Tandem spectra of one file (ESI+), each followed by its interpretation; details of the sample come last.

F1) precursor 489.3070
1. 70.066 : 100 <C4H8N+>
2. 86.097 : 25 <C5H12N+>
3. 120.081 : 15 <C8H10N+>
4. 126.055 : 6 <C6H8NO2+>
5. 199.179 : 6
6. 218.819 : 12
7. 229.155 : 26 <C11H21N2O3+>
8. 263.140 : 26 <C14H19N2O3+>
Call: The ion is C26H41N4O5+. Likely class: Polypeptides. (p = 0.91). Retention 5.9 min.

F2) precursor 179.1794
1. 55.055 : 6 <C4H7+>
2. 57.071 : 6 <C4H9+>
3. 67.055 : 29 <C5H7+>
4. 69.070 : 10 <C5H9+>
5. 81.070 : 65 <C6H9+>
6. 83.086 : 6 <C6H11+>
7. 95.086 : 100 <C7H11+>
8. 109.101 : 76 <C8H13+>
9. 123.117 : 42 <C9H15+>
10. 137.132 : 6 <C10H17+>
11. 179.179 : 15 <C13H23+ (precursor)>
Call: The ion is C13H23+. (p = 1.00). Retention 5.9 min.

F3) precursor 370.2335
1. 55.055 : 4 <C4H7+>
2. 70.066 : 14 <C4H8N+>
3. 72.081 : 100 <C4H10N+>
4. 74.097 : 5 <C4H12N+>
5. 86.097 : 9 <C5H12N+>
6. 116.071 : 64 <C5H10NO2+>
7. 128.107 : 17 <C7H14NO+>
8. 156.102 : 7 <C8H14NO2+>
9. 215.139 : 8 <C10H19N2O3+>
Call: Likely formula C18H31N3O5 ([M+H]+, ion C18H32N3O5+). Likely class: Carboxylic acids and derivatives. (p = 0.94). Retention 5.9 min.

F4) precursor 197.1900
1. 55.055 : 17 <C4H7+>
2. 57.071 : 45 <C4H9+>
3. 67.055 : 16 <C5H7+>
4. 69.070 : 30 <C5H9+>
5. 71.086 : 43 <C5H11+>
6. 81.070 : 69 <C6H9+>
7. 83.086 : 33 <C6H11+>
8. 95.086 : 100 <C7H11+>
9. 97.102 : 21 <C7H13+>
10. 109.102 : 67 <C8H13+>
11. 123.117 : 75 <C9H15+>
12. 137.096 : 14
13. 179.106 : 47
14. 197.189 : 15 <C13H25O+ (precursor)>
Call: The ion is C13H25O+. (p = 0.92). Retention 5.9 min.

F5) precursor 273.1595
1. 122.060 : 6 <C7H8NO+>
2. 150.092 : 10 <C9H12NO+>
3. 151.099 : 100 <C9H13NO+•>
4. 152.107 : 12 <C9H14NO+>
5. 228.138 : 6 <C15H18NO+>
6. 245.164 : 5
7. 255.148 : 6
8. 256.133 : 6 <C16H18NO2+>
9. 273.159 : 84 <C16H21N2O2+ (precursor)>
Call: Likely formula C16H20N2O2 ([M+H]+, ion C16H21N2O2+). (p = 0.90). Retention 5.9 min.

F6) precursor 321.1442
1. 215.081 : 5 <C12H11N2O2+>
2. 217.149 : 4
3. 228.090 : 4
4. 229.098 : 5 <C13H13N2O2+>
5. 243.113 : 25 <C14H15N2O2+>
6. 257.128 : 26 <C15H17N2O2+>
7. 258.112 : 33 <C15H16NO3+>
8. 285.123 : 100 <C16H17N2O3+>
9. 303.134 : 6 <C16H19N2O4+>
Call: Likely formula C16H20N2O5 ([M+H]+, ion C16H21N2O5+). (p = 0.84). Retention 5.9 min.

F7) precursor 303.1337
1. 212.107 : 7 <C14H14NO+>
2. 214.125 : 5
3. 215.082 : 12 <C12H11N2O2+>
4. 215.117 : 4
5. 228.089 : 8
6. 229.097 : 8 <C13H13N2O2+>
7. 229.133 : 11 <C14H17N2O+>
8. 242.104 : 4
9. 243.113 : 40 <C14H15N2O2+>
10. 257.128 : 61 <C15H17N2O2+>
11. 285.123 : 100 <C16H17N2O3+>
Call: Likely formula C16H18N2O4 ([M+H]+, ion C16H19N2O4+). (p = 0.97). Retention 6.0 min.
Ranked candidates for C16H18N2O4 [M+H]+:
- C=CC1=C(C)C(=CC2=C(C)C(CCC(=O)O)C(=O)N2)NC1=O 26%
- C=CC1=C(C)C(=O)NC1=CC1=C(C)C(CCC(=O)O)C(=O)N1 26%
- not listed 48%

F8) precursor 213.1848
1. 69.070 : 30 <C5H9+>
2. 81.070 : 29 <C6H9+>
3. 83.086 : 12 <C6H11+>
4. 93.070 : 12 <C7H9+>
5. 95.086 : 60 <C7H11+>
6. 97.101 : 5 <C7H13+>
7. 99.081 : 6 <C6H11O+>
8. 107.086 : 33 <C8H11+>
9. 109.101 : 14 <C8H13+>
10. 113.096 : 11 <C7H13O+>
11. 121.101 : 70
12. 135.117 : 13 <C10H15+>
13. 137.133 : 9 <C10H17+>
14. 177.164 : 100 <C13H21+>
Call: Likely formula C13H24O2 ([M+H]+, ion C13H25O2+). (p = 0.90). Retention 6.0 min.

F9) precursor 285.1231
1. 67.055 : 6 <C5H7+>
2. 212.107 : 12 <C14H14NO+>
3. 214.126 : 7
4. 215.082 : 24 <C12H11N2O2+>
5. 215.117 : 10
6. 228.089 : 19 <C13H12N2O2+•>
7. 229.097 : 17 <C13H13N2O2+>
8. 229.133 : 14 <C14H17N2O+>
9. 240.103 : 6 <C15H14NO2+>
10. 242.103 : 9
11. 243.113 : 70 <C14H15N2O2+>
12. 257.128 : 69 <C15H17N2O2+>
13. 268.976 : 6
14. 285.123 : 100 <C16H17N2O3+ (precursor)>
Call: The ion is C16H17N2O3+. (p = 0.99). Retention 6.0 min.

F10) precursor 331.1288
1. 162.056 : 9 <C9H8NO2+>
2. 189.066 : 10 <C10H9N2O2+>
3. 215.082 : 9 <C12H11N2O2+>
4. 229.097 : 12 <C13H13N2O2+>
5. 243.112 : 8
6. 257.092 : 17 <C14H13N2O3+>
7. 257.128 : 13
8. 271.108 : 12 <C15H15N2O3+>
9. 275.141 : 11 <C15H19N2O3+>
10. 285.123 : 25 <C16H17N2O3+>
11. 295.107 : 10
12. 303.134 : 6 <C16H19N2O4+>
13. 313.118 : 43 <C17H17N2O4+>
14. 331.129 : 100 <C17H19N2O5+ (precursor)>
Call: The ion is C17H19N2O5+. (p = 0.99). Retention 6.1 min.

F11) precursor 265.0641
1. 67.055 : 5 <C5H7+>
2. 81.070 : 7 <C6H9+>
3. 93.070 : 6 <C7H9+>
4. 95.086 : 8
5. 157.052 : 7 <C10H7NO+•>
6. 164.053 : 8 <C9H10NS+>
7. 176.052 : 10 <C10H10NS+>
8. 190.032 : 49 <C10H8NOS+>
9. 200.058 : 7 <C11H8N2O2+•>
10. 218.262 : 8
11. 219.059 : 5 <C11H11N2OS+>
12. 247.054 : 7 <C12H11N2O2S+>
13. 250.040 : 9 <C11H10N2O3S+•>
14. 265.064 : 100 <C12H13N2O3S+ (precursor)>
Call: Likely formula C12H12N2O3S ([M+H]+, ion C12H13N2O3S+). (p = 0.80). Retention 6.1 min.

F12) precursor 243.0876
1. 172.087 : 28 <C10H10N3+>
2. 190.098 : 1
3. 198.066 : 5 <C11H8N3O+>
4. 200.082 : 6 <C11H10N3O+>
5. 216.077 : 27 <C11H10N3O2+>
6. 243.087 : 100 <C12H11N4O2+ (precursor)>
Call: C12H10N4O2, seen as [M+H]+. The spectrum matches lumichrome, c1c(C)c(C)cc2nc3c(O)nc(O)nc3nc12 (MSI level 2). (Pteridines and derivatives). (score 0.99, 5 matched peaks). Retention 6.1 min.

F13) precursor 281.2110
1. 81.070 : 54 <C6H9+>
2. 85.065 : 77 <C5H9O+>
3. 93.070 : 37 <C7H9+>
4. 95.086 : 63 <C7H11+>
5. 107.086 : 38 <C8H11+>
6. 111.081 : 58 <C7H11O+>
7. 123.081 : 37 <C8H11O+>
8. 133.102 : 39 <C10H13+>
9. 147.117 : 44 <C11H15+>
10. 171.117 : 43
11. 227.179 : 57 <C17H23+>
12. 245.190 : 37 <C17H25O+>
13. 263.200 : 100 <C17H27O2+>
14. 266.999 : 53
Call: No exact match. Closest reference: FA 18:2;O3 ([M+H-2H2O]+ 293.2111), shifted by -12.0000 (-C). That gives C17H29O3+. Treat the relationship as a lead only. Retention 6.2 min.

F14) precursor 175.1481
1. 55.055 : 5 <C4H7+>
2. 69.070 : 9 <C5H9+>
3. 81.070 : 23 <C6H9+>
4. 91.055 : 11 <C7H7+>
5. 93.070 : 9 <C7H9+>
6. 95.086 : 17 <C7H11+>
7. 105.070 : 30 <C8H9+>
8. 107.086 : 11 <C8H11+>
9. 119.086 : 73 <C9H11+>
10. 132.958 : 6
11. 133.101 : 69 <C10H13+>
12. 144.068 : 5
13. 147.117 : 20 <C11H15+>
14. 175.148 : 100 <C13H19+ (precursor)>
Call: The ion is C13H19+. (p = 1.00). Retention 6.2 min.

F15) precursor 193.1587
1. 55.055 : 24 <C4H7+>
2. 67.055 : 26 <C5H7+>
3. 81.070 : 22 <C6H9+>
4. 93.070 : 52 <C7H9+>
5. 95.086 : 28 <C7H11+>
6. 107.086 : 41 <C8H11+>
7. 109.101 : 100 <C8H13+>
8. 119.086 : 25 <C9H11+>
9. 133.101 : 33 <C10H13+>
10. 135.117 : 65 <C10H15+>
11. 137.096 : 37 <C9H13O+>
12. 151.112 : 15 <C10H15O+>
13. 175.148 : 24 <C13H19+>
14. 193.159 : 51 <C13H21O+ (precursor)>
Call: Likely formula C13H20O ([M+H]+, ion C13H21O+). (p = 0.75). Retention 6.2 min.
Ranked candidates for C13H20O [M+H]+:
- Ionone, CC(=O)C=CC1C(C)=CCCC1(C)C 13%
- pseudoionone, CC(=O)C=CC=C(C)CCC=C(C)C 13%
- Edulan II, CC1CC=C2C(C)(C)CC=CC2(C)O1 3%
- not listed 71%

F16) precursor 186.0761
1. 84.045 : 6 <C4H6NO+>
2. 96.045 : 12 <C5H6NO+>
3. 97.029 : 6 <C5H5O2+>
4. 98.060 : 14 <C5H8NO+>
5. 109.029 : 6 <C6H5O2+>
6. 126.055 : 28 <C6H8NO2+>
7. 138.055 : 100 <C7H8NO2+>
8. 144.065 : 43 <C6H10NO3+>
9. 168.065 : 13 <C8H10NO3+>
10. 186.076 : 12 <C8H12NO4+ (precursor)>
Call: The ion is C8H12NO4+. (p = 1.00). Retention 6.3 min.

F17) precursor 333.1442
1. 199.087 : 8 <C12H11N2O+>
2. 212.094 : 10 <C13H12N2O+•>
3. 213.103 : 12 <C13H13N2O+>
4. 214.110 : 9
5. 220.043 : 7
6. 227.118 : 100 <C14H15N2O+>
7. 245.129 : 13 <C14H17N2O2+>
8. 254.105 : 19 <C15H14N2O2+•>
9. 255.113 : 47 <C15H15N2O2+>
10. 269.128 : 39 <C16H17N2O2+>
11. 272.116 : 92 <C15H16N2O3+•>
12. 273.124 : 15 <C15H17N2O3+>
13. 287.139 : 92 <C16H19N2O3+>
14. 315.134 : 31 <C17H19N2O4+>
Call: Likely formula C17H20N2O5 ([M+H]+, ion C17H21N2O5+). (p = 0.96). Retention 6.3 min.

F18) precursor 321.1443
1. 95.086 : 5 <C7H11+>
2. 122.060 : 5 <C7H8NO+>
3. 138.091 : 12 <C8H12NO+>
4. 152.071 : 6 <C8H10NO2+>
5. 164.071 : 28 <C9H10NO2+>
6. 218.154 : 7 <C14H20NO+>
7. 229.134 : 18 <C14H17N2O+>
8. 230.118 : 8 <C14H16NO2+>
9. 257.128 : 100 <C15H17N2O2+>
10. 258.112 : 77 <C15H16NO3+>
11. 285.123 : 13 <C16H17N2O3+>
12. 286.107 : 11 <C16H16NO4+>
13. 303.132 : 18
14. 304.118 : 64 <C16H18NO5+>
Call: The ion is C16H21N2O5+. (p = 1.00). Retention 6.3 min.

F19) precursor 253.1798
1. 105.070 : 10 <C8H9+>
2. 119.085 : 14 <C9H11+>
3. 133.101 : 13 <C10H13+>
4. 141.055 : 8 <C7H9O3+>
5. 147.117 : 9 <C11H15+>
6. 159.117 : 9 <C12H15+>
7. 177.127 : 85 <C12H17O+>
8. 197.117 : 9 <C11H17O3+>
9. 205.159 : 13 <C14H21O+>
10. 217.158 : 10 <C15H21O+>
11. 217.209 : 12
12. 217.235 : 10
13. 235.169 : 100 <C15H23O2+>
14. 253.180 : 31 <C15H25O3+ (precursor)>
Call: Likely formula C15H24O3 ([M+H]+, ion C15H25O3+). (p = 0.95). Retention 6.4 min.

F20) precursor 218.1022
1. 96.045 : 15 <C5H6NO+>
2. 98.060 : 7 <C5H8NO+>
3. 126.055 : 13 <C6H8NO2+>
4. 138.055 : 100 <C7H8NO2+>
5. 168.065 : 7 <C8H10NO3+>
6. 194.944 : 16
Call: The ion is C9H16NO5+. (p = 1.00). Retention 6.4 min.

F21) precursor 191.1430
1. 105.070 : 10 <C8H9+>
2. 107.086 : 4 <C8H11+>
3. 121.101 : 5 <C9H13+>
4. 131.086 : 13 <C10H11+>
5. 133.101 : 100 <C10H13+>
6. 145.102 : 5 <C11H13+>
7. 147.117 : 4 <C11H15+>
8. 173.132 : 15 <C13H17+>
9. 191.143 : 20 <C13H19O+ (precursor)>
Call: The ion is C13H19O+. (p = 1.00). Retention 6.4 min.

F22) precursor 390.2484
1. 51.947 : 5
2. 57.071 : 8 <C4H9+>
3. 67.937 : 6
4. 74.097 : 100
5. 93.070 : 15 <C7H9+>
6. 133.101 : 43 <C10H13+>
7. 173.132 : 10 <C13H17+>
Call: The ion is C19H36NO7+. Another ion of the same compound would help confirm this. (p = 0.97). Retention 6.4 min.

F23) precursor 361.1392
1. 185.107 : 6 <C12H13N2+>
2. 199.123 : 12 <C13H15N2+>
3. 200.094 : 12 <C12H12N2O+•>
4. 213.102 : 9 <C13H13N2O+>
5. 227.118 : 18 <C14H15N2O+>
6. 241.097 : 7 <C14H13N2O2+>
7. 255.113 : 43 <C15H15N2O2+>
8. 273.123 : 100 <C15H17N2O3+>
9. 283.108 : 36 <C16H15N2O3+>
10. 301.118 : 49 <C16H17N2O4+>
11. 315.134 : 8 <C17H19N2O4+>
12. 333.145 : 12 <C17H21N2O5+>
13. 343.130 : 7 <C18H19N2O5+>
14. 361.139 : 13 <C18H21N2O6+ (precursor)>
Call: Likely formula C18H20N2O6 ([M+H]+, ion C18H21N2O6+). (p = 0.97). Retention 6.4 min.
Ranked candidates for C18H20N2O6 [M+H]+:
- CC1=C(CCC(=O)O)C(=Cc2[nH]c(C=O)c(C)c2CCC(=O)O)NC1=O (in silico) 9%
- Cc1c(-c2[nH]c(C=O)c(CCC(=O)O)c2C)[nH]c(C=O)c1CCC(=O)O (in silico) 3%
- Cc1c(C=O)[nH]c(-c2[nH]c(C=O)c(C)c2CCC(=O)O)c1CCC(=O)O (in silico) 3%
- not listed 85%

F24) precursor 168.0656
1. 69.034 : 6 <C4H5O+>
2. 96.045 : 61 <C5H6NO+>
3. 98.061 : 11 <C5H8NO+>
4. 126.055 : 23 <C6H8NO2+>
5. 138.055 : 100 <C7H8NO2+>
Call: The ion is C8H10NO3+. Possibly formed in the source. (p = 1.00). Retention 6.4 min.

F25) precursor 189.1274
1. 105.070 : 29 <C8H9+>
2. 119.086 : 34 <C9H11+>
3. 131.086 : 21 <C10H11+>
4. 133.101 : 19 <C10H13+>
5. 143.085 : 13 <C11H11+>
6. 145.101 : 31 <C11H13+>
7. 147.080 : 12 <C10H11O+>
8. 147.117 : 100 <C11H15+>
9. 150.044 : 12
10. 156.093 : 19 <C12H12+•>
11. 168.055 : 35
12. 171.117 : 31 <C13H15+>
13. 174.104 : 13 <C12H14O+•>
14. 189.127 : 82 <C13H17O+ (precursor)>
Call: The ion is C13H17O+. (p = 1.00). Retention 6.5 min.

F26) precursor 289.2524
1. 69.071 : 60 <C5H9+>
2. 81.070 : 95 <C6H9+>
3. 93.070 : 56 <C7H9+>
4. 95.086 : 100 <C7H11+>
5. 107.086 : 64 <C8H11+>
6. 109.102 : 86 <C8H13+>
7. 119.086 : 44 <C9H11+>
8. 121.101 : 51 <C9H13+>
9. 123.117 : 55 <C9H15+>
10. 133.101 : 35 <C10H13+>
11. 135.117 : 48 <C10H15+>
12. 149.133 : 49 <C11H17+>
13. 271.242 : 44 <C20H31+>
14. 289.252 : 75 <C20H33O+ (precursor)>
Call: The ion is C20H33O+. (p = 1.00). Retention 6.6 min.

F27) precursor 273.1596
1. 122.060 : 6 <C7H8NO+>
2. 150.091 : 13 <C9H12NO+>
3. 151.099 : 100 <C9H13NO+•>
4. 152.107 : 11 <C9H14NO+>
5. 228.138 : 5 <C15H18NO+>
6. 255.149 : 5 <C16H19N2O+>
7. 256.133 : 4 <C16H18NO2+>
8. 273.160 : 51 <C16H21N2O2+ (precursor)>
Call: The ion is C16H21N2O2+. (p = 0.99). Retention 6.7 min.

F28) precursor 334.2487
1. 57.071 : 7 <C4H9+>
2. 74.097 : 100 <C4H12N+>
3. 124.076 : 10 <C7H10NO+>
4. 126.091 : 8 <C7H12NO+>
5. 136.076 : 10 <C8H10NO+>
6. 138.091 : 25 <C8H12NO+>
Call: Formula only (level 4): C19H31N3O2, [M+H]+. Retention 6.7 min.

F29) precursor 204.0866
1. 57.071 : 4 <C4H9+>
2. 61.029 : 10 <C2H5O2+>
3. 84.045 : 92 <C4H6NO+>
4. 96.045 : 7 <C5H6NO+>
5. 98.060 : 8 <C5H8NO+>
6. 105.070 : 12
7. 126.055 : 100 <C6H8NO2+>
8. 138.055 : 66 <C7H8NO2+>
9. 144.066 : 20 <C6H10NO3+>
10. 148.076 : 6
11. 168.066 : 7 <C8H10NO3+>
12. 204.086 : 5 <C8H14NO5+ (precursor)>
Call: The ion is C8H14NO5+. Likely class: Organooxygen compounds. (p = 1.00). Retention 6.7 min.

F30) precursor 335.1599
1. 96.045 : 32 <C5H6NO+>
2. 138.055 : 34 <C7H8NO2+>
3. 138.091 : 62 <C8H12NO+>
4. 164.107 : 33 <C10H14NO+>
5. 176.107 : 100 <C11H14NO+>
6. 190.086 : 31 <C11H12NO2+>
7. 192.102 : 93 <C11H14NO2+>
8. 212.092 : 25 <C10H14NO4+>
9. 217.134 : 65 <C13H17N2O+>
10. 218.117 : 46 <C13H16NO2+>
11. 233.129 : 56 <C13H17N2O2+>
12. 271.144 : 38 <C16H19N2O2+>
13. 317.149 : 58 <C17H21N2O4+>
14. 335.156 : 38
Call: The ion is C17H23N2O5+. (p = 0.97). Retention 6.7 min.

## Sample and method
Sample origin: Calothrix sp. PCC 6303
Mass spectrometer: Q Exactive HF
Setting: shaking flask culture
Material: culture supernatant
Extract: solid phase extraction
Dataset: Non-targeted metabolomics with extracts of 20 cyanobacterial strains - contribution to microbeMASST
